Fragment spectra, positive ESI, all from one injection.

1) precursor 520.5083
Medium [10-40%]:
53.0210 110.1261 414.0285
Tall [>40%]:
177.0547 264.2680 [C18H34N+]
Annotation: Best ion formula, uncertain: C34H66NO2+. (p = 0.88).

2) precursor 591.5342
Short [<10%]:
71.0856 [C5H11+] 85.1012 [C6H13+] 111.1171 [C8H15+] 121.1011 [C9H13+] 123.1167 [C9H15+] 265.2536 [C18H33O+]
Medium [10-40%]:
57.0701 [C4H9+] 69.0700 [C5H9+] 81.0699 [C6H9+] 83.0854 [C6H11+] 95.0854 [C7H11+] 97.1015 [C7H13+] 109.1012 [C8H13+]
Tall [>40%]:
591.5339 [C38H71O4+ (precursor)]
Annotation: Composition C38H71O4+; not identified further. Class: Glycerolipids. (p = 0.99).

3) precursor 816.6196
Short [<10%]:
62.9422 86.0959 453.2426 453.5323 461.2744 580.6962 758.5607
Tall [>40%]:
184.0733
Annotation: Unknown.

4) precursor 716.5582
Short [<10%]:
58.9520 104.1068 257.9657 552.0013 716.5602 [C40H79NO7P+ (precursor)]
Tall [>40%]:
184.0733 [C5H15NO4P+]
Annotation: [M+H]+ of PC O-32:2, C40H78NO7P (rule-based lipid annotation).

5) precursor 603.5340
Medium [10-40%]:
57.0702 [C4H9+] 67.0544 [C5H7+] 69.0700 [C5H9+] 71.0856 [C5H11+] 81.0699 [C6H9+] 83.0855 [C6H11+] 85.1011 [C6H13+] 95.0855 [C7H11+] 97.1010 [C7H13+] 109.1013 [C8H13+] 313.2734 [C19H37O3+] 339.2896 [C21H39O3+] 341.3043 [C21H41O3+]
Tall [>40%]:
603.5345 [C39H71O4+ (precursor)]
Annotation: Composition C39H71O4+; not identified further. (p = 0.99).

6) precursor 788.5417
Short [<10%]:
71.0856 81.0699 [C6H9+] 83.0855 95.0855 [C7H11+] 97.1013 109.1013 [C8H13+] 123.1167 184.0731 263.2366 337.2733 341.3048 350.2678 604.5367
Tall [>40%]:
603.5346 [C39H71O4+]
Annotation: phosphatidylserine; PS 36:2; C42H78NO10P; [M+H]+.

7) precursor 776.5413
Short [<10%]:
56.0752 63.9440 180.1264 184.0309 265.2530 292.1040 467.2256 496.3426 520.6725
Tall [>40%]:
184.0734 591.5347 [C38H71O4+]
Annotation: PS 35:1, C41H78NO10P, [M+H]+; phosphatidylserine by its class-specific fragments.

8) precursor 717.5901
Short [<10%]:
86.0965 185.0770
Tall [>40%]:
184.0733 [C5H15NO4P+]
Annotation: Likely formula C40H81N2O6P ([M+H]+, ion C40H82N2O6P+). Class: Sphingolipids. (p = 0.94).

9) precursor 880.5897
Short [<10%]:
73.9692 81.0697 501.9384 539.0025 653.6827
Tall [>40%]:
603.5342 [C39H71O4+]
Annotation: phosphatidylinositol; PI 36:2; C45H83O13P; [M+NH4]+.

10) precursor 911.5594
Short [<10%]:
127.0665 189.7720 383.0961 552.1757 651.5279
Medium [10-40%]:
629.5457 [C39H74NaO4+] 911.5538 [C47H85NaO13P+ (precursor)]
Tall [>40%]:
283.0189 [C6H13NaO9P+]
Annotation: Lipid PI 38:3 (C47H85O13P, [M+Na]+); chains and positions are not fixed. (p = 0.96).

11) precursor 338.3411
Medium [10-40%]:
57.0702 [C4H9+] 69.0700 [C5H9+] 71.0857 [C5H11+] 81.0698 [C6H9+] 83.0855 [C6H11+] 95.0855 [C7H11+] 97.1010 [C7H13+] 111.1169 [C8H15+] 114.0913 [C6H12NO+] 135.1169 [C10H15+] 149.1327 [C11H17+] 303.3045 [C22H39+ (H2O + NH3 lost)] 321.3154 [C22H41O+ (NH3 lost)]
Tall [>40%]:
338.3413 [C22H44NO+ (precursor)]
Annotation: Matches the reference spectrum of FA 22:1 amide: C22H43NO, ion [M+H]+.

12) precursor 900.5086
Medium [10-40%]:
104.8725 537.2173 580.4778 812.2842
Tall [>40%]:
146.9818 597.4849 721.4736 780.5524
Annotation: Not annotated.

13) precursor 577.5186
Short [<10%]:
69.0702 [C5H9+] 71.0855 [C5H11+] 85.1012 [C6H13+] 341.3083 420.2564
Medium [10-40%]:
57.0701 [C4H9+] 81.0699 [C6H9+] 83.0855 [C6H11+] 95.0856 [C7H11+] 97.1011 [C7H13+] 109.1012 [C8H13+] 121.1014 [C9H13+] 135.1171 [C10H15+]
Tall [>40%]:
577.5170 [C37H69O4+ (precursor)]
Annotation: Composition C37H69O4+; not identified further. Class: Glycerolipids. (p = 1.00).

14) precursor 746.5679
Short [<10%]:
386.7041
Tall [>40%]:
184.0733 [C5H15NO4P+]
Annotation: Likely formula C41H80NO8P ([M+H]+, ion C41H81NO8P+). Class: Glycerophospholipids. (p = 0.96).

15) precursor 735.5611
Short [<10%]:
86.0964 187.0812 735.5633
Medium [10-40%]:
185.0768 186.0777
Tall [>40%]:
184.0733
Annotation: Not annotated.

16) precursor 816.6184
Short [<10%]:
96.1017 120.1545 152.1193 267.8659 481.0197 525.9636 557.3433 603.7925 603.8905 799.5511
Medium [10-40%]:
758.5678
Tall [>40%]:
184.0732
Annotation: No annotation.

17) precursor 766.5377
Short [<10%]:
67.0544 [C5H7+] 81.0700 [C6H9+] 83.0856 91.0543 [C7H7+] 95.0857 [C7H11+] 109.1012 [C8H13+] 119.0860 [C9H11+] 133.1011 [C10H13+] 203.1799 [C15H23+] 265.2523 330.2784 [C22H36NO+]
Medium [10-40%]:
184.0732 [C5H15NO4P+] 339.2891 [C21H39O3+]
Tall [>40%]:
625.5189 [C41H69O4+]
Annotation: Composition C43H77NO8P+; not identified further. Class: Glycerophospholipids. (p = 1.00).

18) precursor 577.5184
Short [<10%]:
67.0545 [C5H7+] 69.0701 [C5H9+] 135.1168 [C10H15+] 239.2367 [C16H31O+] 265.2523 [C18H33O+]
Medium [10-40%]:
57.0703 [C4H9+] 71.0857 [C5H11+] 81.0699 [C6H9+] 83.0856 [C6H11+] 85.1012 [C6H13+] 95.0856 [C7H11+] 97.1012 [C7H13+] 109.1012 [C8H13+]
Tall [>40%]:
577.5190 [C37H69O4+ (precursor)]
Annotation: Composition C37H69O4+; not identified further. (p = 1.00).

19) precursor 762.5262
Short [<10%]:
71.0858 81.0699 [C6H9+] 83.0856 [C6H11+] 95.0855 [C7H11+] 97.1013 [C7H13+] 121.1014 [C9H13+] 185.0770 219.2104 [C16H27+] 237.2215 [C16H29O+] 324.2527
Medium [10-40%]:
184.0733 186.0779 341.3045 [C21H41O3+]
Tall [>40%]:
577.5192 [C37H69O4+]
Annotation: Level 3: PS 34:1 | C40H76NO10P | [M+H]+.

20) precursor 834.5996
Short [<10%]:
86.0963 86.9747 207.9978 222.0669 227.2036 345.3825 446.1190 506.1701 727.6174
Tall [>40%]:
184.0733 [C5H15NO4P+]
Annotation: Lipid: PC 40:6 (C48H84NO8P, [M+H]+).

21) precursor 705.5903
Short [<10%]:
86.0963 185.0765
Tall [>40%]:
184.0733 [C5H15NO4P+]
Annotation: Lipid SM 34:0;O2 (C39H81N2O6P, [M+H]+); chains and positions are not fixed. (p = 0.96).

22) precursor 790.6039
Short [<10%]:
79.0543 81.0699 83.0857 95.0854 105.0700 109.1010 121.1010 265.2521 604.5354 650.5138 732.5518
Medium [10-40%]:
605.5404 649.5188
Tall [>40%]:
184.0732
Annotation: Unassigned.

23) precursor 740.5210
Short [<10%]:
81.0696 95.0857 [C7H11+] 97.1012 107.0138 107.0856 252.7344 370.4049 419.4825 532.7217
Medium [10-40%]:
184.0731 [C5H15NO4P+] 311.2584 [C19H35O3+] 339.2885 [C21H39O3+]
Tall [>40%]:
599.5035 [C39H67O4+]
Annotation: Composition C41H75NO8P+; not identified further. (p = 1.00).

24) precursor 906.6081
Short [<10%]:
144.0451 150.0355 215.7813 222.2734 269.8925 291.7961 307.8280 339.2861 473.2567 520.7792 542.4393
Tall [>40%]:
629.5498 [C41H73O4+]
Annotation: Level 3: PI 38:3 | C47H85O13P | [M+NH4]+.

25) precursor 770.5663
Short [<10%]:
86.0966 150.8068 195.0032 563.6763 633.7687
Tall [>40%]:
184.0732 [C5H15NO4P+]
Annotation: The ion is best explained as C43H81NO8P+.

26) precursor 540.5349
Short [<10%]:
77.0847 156.0280 283.2618
Medium [10-40%]:
256.2634 [C16H34NO+] 284.2938 [C18H38NO+] 311.2941 [C20H39O2+]
Tall [>40%]:
540.5342 [C34H70NO3+ (precursor)]
Annotation: Composition C34H70NO3+; not identified further. (p = 0.99).

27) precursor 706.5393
Short [<10%]:
86.0964
Medium [10-40%]:
185.0768
Tall [>40%]:
184.0733 [C5H15NO4P+]
Annotation: Likely formula C38H76NO8P ([M+H]+, ion C38H77NO8P+). Class: Glycerophospholipids. (p = 0.97).

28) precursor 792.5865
Short [<10%]:
58.9253 87.1105 161.1996 185.0763 220.8443 294.1993 436.7298 651.5218 734.5563 792.5876 [C46H83NO7P+ (precursor)]
Tall [>40%]:
184.0732 [C5H15NO4P+]
Annotation: ether phosphatidylcholine; PC O-38:6; C46H82NO7P; [M+H]+.

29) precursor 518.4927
Short [<10%]:
54.9948 58.0441 141.0787 185.0684 250.2522 [C17H32N+]
Medium [10-40%]:
264.2687 [C18H34N+] 280.2636 [C18H34NO+]
Tall [>40%]:
262.2526 [C18H32N+]
Annotation: Composition C34H64NO2+; not identified further. (p = 1.00).

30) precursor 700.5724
Short [<10%]:
69.0976 160.1320 252.2684 [C17H34N+] 282.2787 [C18H36NO+] 550.4390 682.5568
Medium [10-40%]:
502.5012 520.5089 [C34H66NO2+]
Tall [>40%]:
264.2684 [C18H34N+]
Annotation: Lipid: HexCer 18:1;O2/16:0 (C40H77NO8, [M+H]+).

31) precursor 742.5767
Short [<10%]:
58.9960 105.9630 148.8158 601.5130
Tall [>40%]:
184.0732 [C5H15NO4P+]
Annotation: [M+H]+ of PC O-34:3, C42H80NO7P (rule-based lipid annotation).

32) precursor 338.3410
Medium [10-40%]:
69.0699 [C5H9+] 81.0703 [C6H9+] 83.0855 [C6H11+] 95.0854 [C7H11+] 97.1012 [C7H13+] 100.0756 [C5H10NO+] 111.1171 [C8H15+] 114.0913 [C6H12NO+] 128.1069 [C7H14NO+] 135.1170 [C10H15+] 149.1327 [C11H17+] 303.3045 [C22H39+ (H2O + NH3 lost)] 321.3154 [C22H41O+ (NH3 lost)]
Tall [>40%]:
338.3413 [C22H44NO+ (precursor)]
Annotation: FA 22:1 amide, C22H43NO, [M+H]+ (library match).

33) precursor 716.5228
Short [<10%]:
69.0700 81.0700 83.0856 95.0854 [C7H11+] 97.1011 109.1015 121.1010 135.1164 137.1325 237.2212 [C16H29O+] 265.2528 [C18H33O+] 280.2640
Medium [10-40%]:
184.0734 [C5H15NO4P+]
Tall [>40%]:
575.5031 [C37H67O4+]
Annotation: Composition C39H75NO8P+; not identified further. Class: Glycerophospholipids. (p = 1.00).

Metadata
Species: Homo sapiens
MS platform: Thermo Q Exactive Orbitrap
Preparation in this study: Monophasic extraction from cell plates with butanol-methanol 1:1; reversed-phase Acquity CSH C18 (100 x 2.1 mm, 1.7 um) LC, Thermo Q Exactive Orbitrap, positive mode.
Strain: 22Rv1
Genotype: THEM6 knockout 1 (CRISPR)
Material: prostate cancer cells
Extract: butanol-methanol 1:1
Sample metadata: condition: 22rv1_T6_KO1
Data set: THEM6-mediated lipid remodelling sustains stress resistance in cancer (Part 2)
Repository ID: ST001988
